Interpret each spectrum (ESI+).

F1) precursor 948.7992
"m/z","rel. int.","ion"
"948.7996","999","precursor"
"931.7723","61","C61H103O6+"
"922.7830","301","C59H104NO6+"
"905.7563","40","C59H101O6+"
"675.5325","12",""
"651.5319","59","C43H71O4+"
"649.5172","95","C43H69O4+"
"627.5326","29","C41H71O4+"
"625.5164","61","C41H69O4+"
"623.5017","38","C41H67O4+"
"603.5320","53","C39H71O4+"
"601.5177","170","C39H69O4+"
"599.5013","16","C39H67O4+"
"577.5164","47","C37H69O4+"
"575.5006","62","C37H67O4+"
"339.2885","13","C21H39O3+"
"337.2723","9",""
"313.2532","14","C22H33O+"
ID: The ion is C61H106NO6+. Class: Glycerolipids. (p = 1.00). Retention time: 10.3 min.

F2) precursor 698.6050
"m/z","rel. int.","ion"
"698.6077","495","precursor"
"670.6093","776","C44H80NO3+"
"663.5718","111","C45H75O3+"
"644.5914","283",""
"630.6172","59",""
"369.3516","999","C27H45+"
"295.2272","104","C18H31O3+"
"277.2171","27",""
"243.2112","24",""
"161.1312","34",""
"147.1167","28",""
"135.1166","21",""
ID: The ion is C45H80NO4+. Class: Steroids and steroid derivatives. (p = 0.98). Retention time: 8.6 min.

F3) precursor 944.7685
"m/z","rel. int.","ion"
"944.7677","999","precursor"
"927.7388","37","C61H99O6+"
"920.7671","190",""
"903.7403","32","C59H99O6+"
"649.5166","14","C43H69O4+"
"647.4993","54","C43H67O4+"
"645.4850","10","C43H65O4+"
"625.5161","34","C41H69O4+"
"623.5016","130","C41H67O4+"
"621.4861","20","C41H65O4+"
"601.5175","45","C39H69O4+"
"599.5020","202","C39H67O4+"
"597.4849","15","C39H65O4+"
"573.4861","10","C37H65O4+"
"339.2891","8","C21H39O3+"
"337.2733","20","C21H37O3+"
"287.2365","8","C20H31O+"
"269.2265","7",""
ID: The ion is C61H102NO6+. Class: Glycerolipids. (p = 1.00). Retention time: 10.0 min.

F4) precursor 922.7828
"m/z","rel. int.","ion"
"922.7839","999","precursor"
"842.7224","668","C53H96NO6+"
"830.7147","65",""
"825.6922","61","C53H93O6+"
"818.7200","88",""
"601.5175","74","C39H69O4+"
"599.5009","51","C39H67O4+"
"597.4860","57","C39H65O4+"
"575.5020","65","C37H67O4+"
"573.4852","35","C37H65O4+"
"571.4688","29","C37H63O4+"
"569.4546","33","C37H61O4+"
"549.4858","16",""
"547.4698","90","C35H63O4+"
"545.4555","105","C35H61O4+"
"543.4418","25",""
"521.4546","36","C33H61O4+"
ID: The ion is C59H104NO6+. Class: Glycerolipids. (p = 0.97). Retention time: 9.9 min.

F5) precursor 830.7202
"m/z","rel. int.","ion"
"830.7175","364","precursor"
"818.7202","999",""
"813.6804","52",""
"801.6885","49",""
"766.6911","30",""
"601.5161","216","C39H69O4+"
"575.5016","88","C37H67O4+"
"573.4863","261","C37H65O4+"
"559.4686","22",""
"547.4699","271","C35H63O4+"
"545.4547","77","C35H61O4+"
"533.4547","30",""
"521.4554","429","C33H61O4+"
"519.4386","199","C33H59O4+"
ID: The ion is C52H96NO6+. Class: Glycerolipids. (p = 0.98). Retention time: 9.9 min.

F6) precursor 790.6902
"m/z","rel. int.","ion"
"790.6923","999","precursor"
"773.6593","28",""
"710.6430","58","C47H84NO3+"
"603.5402","18",""
"601.5206","67","C39H69O4+"
"575.5008","150","C37H67O4+"
"573.4893","70","C37H65O4+"
"547.4719","35","C35H63O4+"
"545.4557","51","C35H61O4+"
"519.4443","40",""
"517.4252","107","C33H57O4+"
"495.4398","59","C31H59O4+"
"493.4252","151","C31H57O4+"
"491.4096","74","C31H55O4+"
"449.3427","24",""
"436.3423","26","C26H46NO4+"
"419.3502","20","C27H47O3+"
"391.2870","20","C27H37NO+•"
ID: The ion is C49H92NO6+. Class: Glycerolipids. (p = 1.00). Retention time: 9.7 min.

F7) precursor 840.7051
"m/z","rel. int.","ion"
"840.7068","999","precursor"
"823.6801","79","C53H91O6+"
"813.6820","579","C51H91NO6+•"
"813.6092","54",""
"787.6627","46","C53H87O4+"
"787.6040","159",""
"784.5858","79",""
"764.6776","30","C47H90NO6+"
"601.5169","38","C39H69O4+"
"599.5036","105","C39H67O4+"
"597.4850","39","C39H65O4+"
"573.4861","25","C37H65O4+"
"569.4562","21",""
"547.4695","22",""
"545.4554","65","C35H61O4+"
"543.4405","85","C35H59O4+"
"519.4393","34","C33H59O4+"
"184.0733","94","C9H12O4+•"
ID: The ion is C53H94NO6+. Class: Glycerolipids. (p = 0.92). Retention time: 9.7 min.

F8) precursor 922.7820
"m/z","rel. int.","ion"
"922.7810","999","precursor"
"919.8191","12",""
"913.7938","78",""
"905.7573","108","C59H101O6+"
"878.7270","40","C56H96NO6+"
"649.5176","79","C43H69O4+"
"625.5179","95","C41H69O4+"
"623.5028","73","C41H67O4+"
"621.4844","13","C41H65O4+"
"603.5326","42","C39H71O4+"
"601.5183","160","C39H69O4+"
"599.5020","13","C39H67O4+"
"577.5179","95","C37H69O4+"
"575.5028","109","C37H67O4+"
"339.2885","12","C21H39O3+"
"337.2729","10","C21H37O3+"
"313.2572","16",""
"287.2365","11","C20H31O+"
ID: The ion is C59H104NO6+. Class: Glycerolipids. (p = 1.00). Retention time: 10.3 min.

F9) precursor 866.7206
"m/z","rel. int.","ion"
"866.7224","999","precursor"
"849.6963","80","C55H93O6+"
"795.6458","448","C51H87O6+"
"790.6895","394","C49H92NO6+"
"601.5187","37","C39H69O4+"
"599.5005","35","C39H67O4+"
"597.4857","32","C39H65O4+"
"595.4709","42","C39H63O4+"
"575.5037","64","C37H67O4+"
"573.4888","79","C37H65O4+"
"571.4706","82","C37H63O4+"
"569.4542","61","C37H61O4+"
"547.4685","30",""
"545.4535","41","C35H61O4+"
"517.4258","45","C33H57O4+"
"495.4381","28","C31H59O4+"
"493.4243","58","C31H57O4+"
"491.4074","30","C31H55O4+"
ID: The ion is C55H96NO6+. Class: Glycerolipids. (p = 0.98). Retention time: 9.7 min.

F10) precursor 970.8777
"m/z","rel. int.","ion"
"970.8770","999","precursor"
"926.8132","502","C59H108NO6+"
"909.7845","80",""
"653.5477","46",""
"629.5475","76","C41H73O4+"
"627.5319","127","C41H71O4+"
"625.5151","35",""
"605.5457","15",""
"603.5330","77","C39H71O4+"
"601.5173","35","C39H69O4+"
"599.5000","19",""
"577.5173","46","C37H69O4+"
"88.1133","171",""
ID: The ion is C62H116NO6+. Class: Glycerolipids. (p = 0.91). Retention time: 10.6 min.

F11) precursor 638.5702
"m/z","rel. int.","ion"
"638.5715","417","precursor"
"621.5453","72","C39H73O5+"
"603.5351","700","C39H71O4+"
"339.2900","999","C21H39O3+"
"265.2527","21",""
ID: C39H76NO5+; most likely C39H72O5 as [M+NH4]+. No structure assigned. Class: Glycerolipids. (p = 1.00). Retention time: 8.1 min.

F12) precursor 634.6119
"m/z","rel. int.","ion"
"634.6116","255","precursor"
"616.6006","999","C41H78NO2+"
"598.5896","90","C41H76NO+"
"586.5917","21",""
"280.2628","56","C18H34NO+"
"264.2687","25",""
"262.2525","402","C18H32N+"
"250.2522","70","C17H32N+"
ID: C41H80NO3+; most likely C41H79NO3 as [M+H]+. No structure assigned. (p = 0.99). Retention time: 8.4 min.

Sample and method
Organism: Homo sapiens
Study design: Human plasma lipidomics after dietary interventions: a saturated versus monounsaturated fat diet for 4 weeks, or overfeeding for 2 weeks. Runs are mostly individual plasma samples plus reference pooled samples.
Material: plasma
Project: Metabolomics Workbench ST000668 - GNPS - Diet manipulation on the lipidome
